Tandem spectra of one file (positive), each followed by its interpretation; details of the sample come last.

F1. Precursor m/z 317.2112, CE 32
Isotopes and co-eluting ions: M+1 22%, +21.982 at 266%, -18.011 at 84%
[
57.0702 | 7 "C4H9+"
70.0654 | 6
71.0854 | 5 "C5H11+"
88.0759 | 15
91.0543 | 6 "C7H7+"
97.0646 | 5 "C6H9O+"
105.0699 | 11 "C8H9+"
106.0866 | 20
107.0876 | 5
117.0699 | 6 "C9H9+"
121.0653 | 5 "C8H9O+"
129.0704 | 6 "C10H9+"
133.0652 | 12 "C9H9O+"
143.0869 | 5
145.0661 | 12
147.0813 | 9 "C10H11O+"
155.0853 | 6 "C12H11+"
159.0812 | 27 "C11H11O+"
161.1321 | 6 "C12H17+"
169.1023 | 8 "C13H13+"
183.1174 | 7 "C14H15+"
185.0964 | 6 "C13H13O+"
191.1431 | 7 "C13H19O+"
193.1017 | 5
197.1328 | 5 "C15H17+"
201.1288 | 6
203.1436 | 19 "C14H19O+"
207.1176 | 6
211.1116 | 10
215.1433 | 52 "C15H19O+"
253.1955 | 7 "C19H25+ (CH2O2 + H2O lost)"
263.1799 | 8 "C20H23+ (3 H2O lost)"
271.2065 | 6 "C19H27O+ (CH2O2 lost)"
281.1903 | 34 "C20H25O+ (2 H2O lost)"
299.2005 | 100 "C20H27O2+ (H2O lost)"
317.2082 | 55 "C20H29O3+ precursor"
]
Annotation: Ion formula C20H29O3+; adduct and structure open. Estimated probability 1.00. Observed at 14.6 min.

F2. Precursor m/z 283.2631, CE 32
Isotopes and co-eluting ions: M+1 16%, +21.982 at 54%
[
55.0544 | 1 "C4H7+"
57.0702 | 5 "C4H9+"
67.0543 | 1 "C5H7+"
69.0698 | 2 "C5H9+"
71.0856 | 3 "C5H11+"
73.0284 | 1 "C3H5O2+"
81.0699 | 2 "C6H9+"
83.0857 | 2 "C6H11+"
84.9596 | 1
85.1009 | 2 "C6H13+"
95.0855 | 3 "C7H11+"
97.1011 | 1 "C7H13+"
109.1011 | 2 "C8H13+"
121.1017 | 1 "C9H13+"
135.1178 | 1 "C10H15+"
251.1806 | 1
283.2636 | 100 "C18H35O2+ precursor"
]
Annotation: Ion formula C18H35O2+; adduct and structure open. Possibly formed in the source. Estimated probability 1.00. Observed at 14.6 min.

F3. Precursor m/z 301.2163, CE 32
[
72.9363 | 3
80.9474 | 4
81.0695 | 3 "C6H9+"
84.9603 | 3
93.0696 | 5 "C7H9+"
95.0853 | 4 "C7H11+"
105.0701 | 6 "C8H9+"
119.0855 | 5 "C9H11+"
131.0853 | 6 "C10H11+"
133.0651 | 6 "C9H9O+"
143.0622 | 3
143.0860 | 4 "C11H11+"
147.0800 | 8 "C10H11O+"
155.0385 | 6
157.1012 | 5 "C12H13+"
169.1006 | 4 "C13H13+"
173.0485 | 8
173.1330 | 3 "C13H17+"
175.0443 | 15
175.1478 | 4 "C13H19+"
185.0977 | 4
187.1123 | 6 "C13H15O+"
187.1475 | 4 "C14H19+"
193.0534 | 8
199.1103 | 4
199.1482 | 4 "C15H19+"
203.1429 | 9 "C14H19O+ (C6H10O lost)"
245.0800 | 5
253.8625 | 4
255.2123 | 4
269.0312 | 4
272.8565 | 5
273.2227 | 6
283.2068 | 20 "C20H27O+ (H2O lost)"
287.8685 | 4
301.2143 | 100 "C20H29O2+ precursor"
]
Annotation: Ion formula C20H29O2+; adduct and structure open. Estimated probability 1.00. Observed at 14.7 min.

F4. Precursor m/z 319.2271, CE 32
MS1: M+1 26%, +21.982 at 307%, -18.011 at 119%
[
51.9405 | 4
67.9353 | 6
81.0701 | 5 "C6H9+"
84.9378 | 6
91.0549 | 5 "C7H7+"
93.0705 | 5 "C7H9+"
95.0860 | 5 "C7H11+"
105.0705 | 5 "C8H9+"
109.1014 | 4
119.0864 | 5 "C9H11+"
129.0711 | 4
131.0870 | 6
133.0653 | 15 "C9H9O+"
147.0796 | 8
161.1328 | 4 "C12H17+"
175.1493 | 4
185.1351 | 5
189.1283 | 4
191.1451 | 4
199.1500 | 4
201.8684 | 7
202.8735 | 27
203.1434 | 17 "C14H19O+"
203.8796 | 6
218.8680 | 28
219.8750 | 8
220.8841 | 44
221.8875 | 4
234.9004 | 4
255.2099 | 8
273.2214 | 19 "C19H29O+ (CH2O2 lost)"
283.2055 | 19 "C20H27O+ (2 H2O lost)"
301.1454 | 9
301.2159 | 100 "C20H29O2+ (H2O lost)"
304.9415 | 12
319.2276 | 71 "C20H31O3+ precursor"
]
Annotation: Ion formula C20H31O3+; adduct and structure open. Estimated probability 1.00. Observed at 14.7 min.
Possible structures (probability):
PGB1, CCCCCC(O)C=CC1=C(CCCCCCC(=O)O)C(=O)CC1 as [M+H-H2O]+ (0.46)
alprostadil, CCCCCC(O)C=CC1C(O)CC(=O)C1CCCCCCC(=O)O as [M+H-2H2O]+ (0.12)
CCCCCC(O)C=CC1=C(CCCCCCC(=O)O)CCC1=O as [M+H-H2O]+ (0.10)
CCCCCC1C(=O)C=CC1C=CC(O)CCCCCCC(=O)O as [M+H-H2O]+ (0.04)
CCCCCC1=C(C=CC(O)CCCCCCC(=O)O)C(=O)CC1 as [M+H-H2O]+ (0.03)
not listed (0.25)

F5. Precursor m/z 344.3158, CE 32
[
56.0496 | 3 "C3H6N+"
57.0703 | 6 "C4H9+"
71.0853 | 5 "C5H11+"
74.0601 | 20 "C3H8NO+"
80.9481 | 1
85.1008 | 3 "C6H13+"
88.0754 | 7 "C4H10NO+"
116.0705 | 3 "C5H10NO2+"
130.9641 | 1
134.0814 | 30 "C5H12NO3+"
185.9973 | 1
202.8742 | 2
218.8689 | 1
220.8849 | 2
255.2352 | 7
278.9418 | 3
284.2932 | 6
285.2651 | 2
296.9516 | 8
308.9731 | 2
314.9604 | 3
315.8813 | 1
344.3152 | 100 "C20H42NO3+ precursor"
]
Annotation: Ion formula C20H42NO3+; adduct and structure open. Estimated probability 0.96. Observed at 14.8 min.

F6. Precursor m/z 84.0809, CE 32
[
55.0547 | 5 "C4H7+ (CH3N lost)"
56.0499 | 31 "C3H6N+ (C2H4 lost)"
56.9650 | 7
57.0701 | 1
60.9872 | 1
67.0549 | 2 "C5H7+ (NH3 lost)"
69.0571 | 2
71.9520 | 22
82.0648 | 1
84.0806 | 100 "C5H10N+ precursor"
]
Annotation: Ion formula C5H10N+; adduct and structure open. Estimated probability 1.00. Observed at 14.9 min.
Possible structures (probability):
Prolinol, OCC1CCCN1 as [M+H-H2O]+ (0.18)
piperidin-3-ol, OC1CCCNC1 as [M+H-H2O]+ (0.10)
Tetrahydropyridine, C1=CNCCC1 as [M+H]+ (0.05)
not listed (0.67)

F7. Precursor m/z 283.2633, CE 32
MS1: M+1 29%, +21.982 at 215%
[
57.0699 | 11 "C4H9+"
69.0697 | 9 "C5H9+"
71.0855 | 8 "C5H11+"
80.9471 | 4
81.0697 | 13 "C6H9+"
83.0855 | 9 "C6H11+"
84.9596 | 14
89.0590 | 4
93.0703 | 5 "C7H9+"
95.0865 | 19 "C7H11+"
97.0642 | 4 "C6H9O+"
97.1009 | 6 "C7H13+"
109.1007 | 10 "C8H13+"
121.1016 | 7 "C9H13+"
135.1173 | 7 "C10H15+"
149.1334 | 5 "C11H17+"
207.1973 | 4
247.2398 | 5
256.8823 | 6
265.2515 | 8
269.8923 | 7
283.2637 | 100 "C18H35O2+ precursor"
]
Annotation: Ion formula C18H35O2+; adduct and structure open. Class: Fatty Acyls. Estimated probability 1.00. Observed at 14.9 min.

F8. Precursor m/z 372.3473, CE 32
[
57.0703 | 8 "C4H9+"
69.0706 | 4 "C5H9+"
71.0859 | 3
80.9484 | 2
81.0694 | 3
83.0860 | 5 "C6H11+"
88.0393 | 50 "C3H6NO2+"
95.0865 | 3
97.1013 | 4 "C7H13+"
98.0961 | 13 "C6H12N+"
111.1179 | 4
140.1073 | 17 "C8H14NO+"
144.1022 | 30 "C7H14NO2+"
158.1174 | 28 "C8H16NO2+"
204.1229 | 5
283.2634 | 100 "C18H35O2+ (C4H11NO lost)"
286.0101 | 3
302.7782 | 3
305.9434 | 3
311.9333 | 3
312.2973 | 14
313.3009 | 48
326.3053 | 81 "C20H40NO2+ (C2H6O lost)"
326.3941 | 4
336.3303 | 3
341.1821 | 4
354.3405 | 4
356.0757 | 2
]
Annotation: Ion formula C22H46NO3+; adduct and structure open. Estimated probability 0.94. Observed at 15.0 min.

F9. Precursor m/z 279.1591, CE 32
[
57.0701 | 5 "C4H9+"
67.0544 | 12 "C5H7+"
72.9379 | 3
80.9479 | 7
81.0701 | 17 "C6H9+"
83.0861 | 3
84.9598 | 10
95.0859 | 24 "C7H11+"
107.0853 | 5 "C8H11+"
109.1014 | 17 "C8H13+"
121.1011 | 7 "C9H13+"
123.1168 | 6 "C9H15+"
137.1319 | 4 "C10H17+"
148.9958 | 4
149.0235 | 100 "C8H5O3+"
150.9901 | 3
186.9904 | 7
187.1520 | 3
190.8719 | 5
205.0008 | 9
206.8703 | 4
208.8841 | 9
217.0008 | 13
232.9256 | 5
233.0690 | 4
233.2311 | 3
235.0132 | 16
247.0127 | 8
251.9007 | 4
261.2251 | 4
265.0229 | 7
]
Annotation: Ion formula C16H23O4+; adduct and structure open. Class: Benzene and substituted derivatives. Estimated probability 1.00. Observed at 15.0 min.
Possible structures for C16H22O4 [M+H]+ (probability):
Dibutyl phthalate, CCCCOC(=O)c1ccccc1C(=O)OCCCC (0.09)
Diisobutyl phthalate, CC(C)COC(=O)c1ccccc1C(=O)OCC(C)C (0.05)
Octyl hydrogen phthalate, CCCCCCCCOC(=O)c1ccccc1C(=O)O (0.04)
Butyl isobutyl phthalate, CCCCOC(=O)c1ccccc1C(=O)OCC(C)C (0.03)
not listed (0.79)

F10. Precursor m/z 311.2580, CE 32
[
55.0546 | 29 "C4H7+"
57.0703 | 100 "C4H9+"
57.9388 | 15
67.0544 | 24 "C5H7+"
71.0859 | 37 "C5H11+"
73.0477 | 31
80.9486 | 52
81.0702 | 54 "C6H9+"
83.0848 | 30 "C6H11+"
85.1020 | 31 "C6H13+"
91.0563 | 20
95.0858 | 53 "C7H11+"
97.1015 | 23 "C7H13+"
107.0514 | 18
109.1019 | 49 "C8H13+"
119.0546 | 22
121.1016 | 26 "C9H13+"
127.1112 | 20 "C8H15O+"
135.1168 | 21 "C10H15+"
168.0674 | 17
218.8700 | 23
225.0442 | 42
241.0386 | 24
243.1709 | 25
279.2323 | 68 "C18H31O2+ (CH4O lost)"
282.8497 | 24
296.9175 | 29
]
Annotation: Ion formula C19H35O3+; adduct and structure open. Estimated probability 1.00. Observed at 15.1 min.

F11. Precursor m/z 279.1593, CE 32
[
57.0700 | 14 "C4H9+"
67.0546 | 12 "C5H7+"
69.0703 | 5 "C5H9+"
71.0856 | 9 "C5H11+"
72.9376 | 4
80.9478 | 6
81.0698 | 20 "C6H9+"
83.0863 | 4
84.9596 | 8
93.0702 | 5 "C7H9+"
95.0858 | 16 "C7H11+"
107.0863 | 5 "C8H11+"
109.1014 | 10 "C8H13+"
121.1011 | 10 "C9H13+"
123.1179 | 10 "C9H15+"
135.1176 | 8 "C10H15+"
141.1275 | 12 "C9H17O+"
149.0235 | 100 "C8H5O3+"
149.0973 | 4
183.1372 | 13 "C11H19O2+ (C5H4O2 lost)"
186.9902 | 8
190.8737 | 5
205.0019 | 7
208.8842 | 9
217.0026 | 11
218.8650 | 3
221.1170 | 4
223.0773 | 4
232.9254 | 4
233.0707 | 7
235.0111 | 14
247.0120 | 8
250.9276 | 4
251.0776 | 4
261.2245 | 8
265.0251 | 7
]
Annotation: Ion formula C16H23O4+; adduct and structure open. Class: Benzene and substituted derivatives. Estimated probability 0.99. Observed at 15.1 min.
Possible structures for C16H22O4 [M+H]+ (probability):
Dibutyl phthalate, CCCCOC(=O)c1ccccc1C(=O)OCCCC (0.07)
Diisobutyl phthalate, CC(C)COC(=O)c1ccccc1C(=O)OCC(C)C (0.06)
MEHP, CCCCC(CC)COC(=O)c1ccccc1C(=O)O (0.04)
not listed (0.83)

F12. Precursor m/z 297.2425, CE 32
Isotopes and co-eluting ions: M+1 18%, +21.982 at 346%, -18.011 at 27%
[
57.0702 | 8 "C4H9+"
67.0545 | 7 "C5H7+"
69.0700 | 11 "C5H9+"
71.0861 | 9 "C5H11+"
73.0471 | 6
80.9480 | 5
81.0698 | 17 "C6H9+"
83.0856 | 6 "C6H11+"
84.9601 | 4
85.1019 | 5 "C6H13+"
95.0861 | 21 "C7H11+"
97.0655 | 4
97.1024 | 5
107.0859 | 6 "C8H11+"
109.1010 | 13 "C8H13+"
121.1015 | 10 "C9H13+"
123.1169 | 4 "C9H15+"
135.1170 | 9 "C10H15+"
137.1316 | 4 "C10H17+"
141.1268 | 7 "C9H17O+"
149.1322 | 4 "C11H17+"
153.1281 | 12 "C10H17O+"
169.1582 | 16 "C11H21O+"
183.1385 | 100 "C11H19O2+"
233.2254 | 4
243.2140 | 5
251.2357 | 22
253.8672 | 12
261.2240 | 7
265.0206 | 13
267.0005 | 9
268.8225 | 13
279.2286 | 22
281.0520 | 23
283.0300 | 44
285.0463 | 6
]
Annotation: Ion formula C18H33O3+; adduct and structure open. Estimated probability 0.99. Observed at 15.1 min.

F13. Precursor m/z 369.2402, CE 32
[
57.0704 | 11 "C4H9+"
67.0546 | 14 "C5H7+"
69.0703 | 15 "C5H9+"
71.0858 | 12 "C5H11+"
81.0700 | 41 "C6H9+"
83.0856 | 24 "C6H11+"
93.0698 | 16 "C7H9+"
95.0856 | 60 "C7H11+"
97.1012 | 18 "C7H13+"
105.0705 | 20 "C8H9+"
107.0857 | 21 "C8H11+"
109.1015 | 62 "C8H13+"
111.1172 | 15 "C8H15+"
119.0857 | 27 "C9H11+"
121.1016 | 26 "C9H13+"
123.1168 | 30 "C9H15+"
133.1017 | 24 "C10H13+"
135.1169 | 63 "C10H15+"
147.1169 | 97 "C11H15+"
149.1329 | 37 "C11H17+"
161.1326 | 88 "C12H17+"
163.1487 | 13 "C12H19+"
175.1488 | 35 "C13H19+"
187.1489 | 10 "C14H19+"
189.1634 | 22 "C14H21+"
201.1656 | 14
203.1794 | 18 "C15H23+"
215.1801 | 27 "C16H23+"
229.1971 | 15
233.2269 | 14 "C17H29+"
243.2114 | 20 "C18H27+"
257.2252 | 14
259.2430 | 18 "C19H31+"
287.2771 | 11
351.2291 | 21 "C22H32NaO2+ (H2O lost)"
369.2399 | 100 "C22H34NaO3+ precursor"
]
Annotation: Likely formula C22H34O3 ([M+Na]+, ion C22H34NaO3+). Class: Steroids and steroid derivatives. Estimated probability 0.94. Observed at 15.2 min.
Possible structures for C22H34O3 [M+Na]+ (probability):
3Beta-Hydroxy-23,24-Bisnorchol-5-Enic Acid, CC(C(=O)O)C1CCC2C3CC=C4CC(O)CCC4(C)C3CCC12C (0.12)
Androstanolone propionate, CCC(=O)OC1CCC2C3CCC4CC(=O)CCC4(C)C3CCC12C (0.07)
COC(=O)CC1CCC2C3CC=C4CC(O)CCC4(C)C3CCC12C (0.05)
not listed (0.76)

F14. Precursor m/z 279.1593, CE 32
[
57.0702 | 7 "C4H9+"
67.0544 | 7 "C5H7+"
69.0706 | 4
77.9621 | 3
79.0548 | 4
80.9484 | 9
81.0700 | 15 "C6H9+"
83.0859 | 5 "C6H11+"
84.9599 | 8
93.0705 | 4
95.0857 | 14 "C7H11+"
100.9437 | 3
107.0861 | 7 "C8H11+"
109.1019 | 8 "C8H13+"
121.1017 | 9 "C9H13+"
123.1170 | 5 "C9H15+"
135.1170 | 5 "C10H15+"
149.0235 | 100 "C8H5O3+"
149.1331 | 4 "C11H17+"
150.9904 | 3
186.9919 | 6
190.8736 | 3
205.0024 | 10
206.8657 | 5
208.8845 | 8
217.0034 | 14
232.9242 | 4
233.0712 | 3
233.2274 | 7
235.0116 | 14
243.2100 | 4
247.0135 | 10
250.8476 | 4
251.9086 | 3
261.2231 | 4
265.0239 | 9
]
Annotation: Ion formula C16H23O4+; adduct and structure open. Class: Benzene and substituted derivatives. Estimated probability 1.00. Observed at 15.2 min.
Possible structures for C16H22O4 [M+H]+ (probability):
Dibutyl phthalate, CCCCOC(=O)c1ccccc1C(=O)OCCCC (0.10)
Diisobutyl phthalate, CC(C)COC(=O)c1ccccc1C(=O)OCC(C)C (0.06)
Octyl hydrogen phthalate, CCCCCCCCOC(=O)c1ccccc1C(=O)O (0.06)
not listed (0.78)

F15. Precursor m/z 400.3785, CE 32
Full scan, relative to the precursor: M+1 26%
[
57.0699 | 3
71.0854 | 2
80.9474 | 1
83.0856 | 1
85.1014 | 1
86.0965 | 2
95.0856 | 2
97.1003 | 1
134.1174 | 2
311.2943 | 100 "C20H39O2+ (C4H11NO lost)"
400.3792 | 31 "C24H50NO3+ precursor"
]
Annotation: Likely formula C24H50NO3 ([M]+, ion C24H50NO3+). Estimated probability 0.83. Observed at 15.2 min.
Possible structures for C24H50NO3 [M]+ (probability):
2-hydroxyethyl-dimethyl-(2-octadecanoyloxyethyl)azanium, CCCCCCCCCCCCCCCCCC(=O)OCC[N+](C)(C)CCO (0.49)
not listed (0.51)

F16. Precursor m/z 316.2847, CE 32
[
57.0702 | 26 "C4H9+"
70.0653 | 20 "C4H8N+"
71.0857 | 21 "C5H11+"
74.0600 | 6 "C3H8NO+"
79.0740 | 5
79.0851 | 4
85.1012 | 12 "C6H13+"
88.0758 | 66 "C4H10NO+"
102.0914 | 8 "C5H12NO+"
106.0864 | 100 "C4H12NO2+"
134.0808 | 10 "C5H12NO3+"
298.3126 | 18
]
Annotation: Ion formula C18H38NO3+; adduct and structure open. Estimated probability 1.00. Observed at 15.2 min.
Possible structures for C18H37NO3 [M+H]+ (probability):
N,N-bis(2-hydroxyethyl)tetradecanamide, CCCCCCCCCCCCCC(=O)N(CCO)CCO (0.25)
not listed (0.75)

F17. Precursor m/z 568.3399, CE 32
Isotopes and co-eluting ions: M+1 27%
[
60.0809 | 2
86.0964 | 10 "C5H12N+"
104.1075 | 2
125.0001 | 8 "C2H6O4P+"
184.0735 | 100 "C5H15NO4P+"
184.1017 | 2
568.3398 | 1 "C30H51NO7P+ precursor"
]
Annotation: lysophosphatidylcholine; LPC 22:6; C30H50NO7P; [M+H]+. Observed at 15.3 min.

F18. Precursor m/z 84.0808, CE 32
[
55.0546 | 6 "C4H7+ (CH3N lost)"
56.0499 | 32 "C3H6N+ (C2H4 lost)"
56.9649 | 6
57.0704 | 1
67.0544 | 2 "C5H7+ (NH3 lost)"
69.0573 | 2
71.9520 | 18
82.0647 | 1
84.0808 | 100 "C5H10N+ precursor"
]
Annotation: Ion formula C5H10N+; adduct and structure open. Estimated probability 1.00. Observed at 15.3 min.
Possible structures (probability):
Prolinol, OCC1CCCN1 as [M+H-H2O]+ (0.19)
piperidin-3-ol, OC1CCCNC1 as [M+H-H2O]+ (0.10)
Tetrahydropyridine, C1=CNCCC1 as [M+H]+ (0.05)
not listed (0.66)

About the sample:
Sample origin: Homo sapiens
MS platform: Thermo Q Exactive HF-X Orbitrap
Study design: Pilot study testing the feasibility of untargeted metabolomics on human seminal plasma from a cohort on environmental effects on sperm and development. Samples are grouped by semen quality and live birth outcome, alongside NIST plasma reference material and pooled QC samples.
Birth outcome: Live birth
Clinical group: low semen quality
Material: seminal plasma
Run details: seminal quality: LSQ
Data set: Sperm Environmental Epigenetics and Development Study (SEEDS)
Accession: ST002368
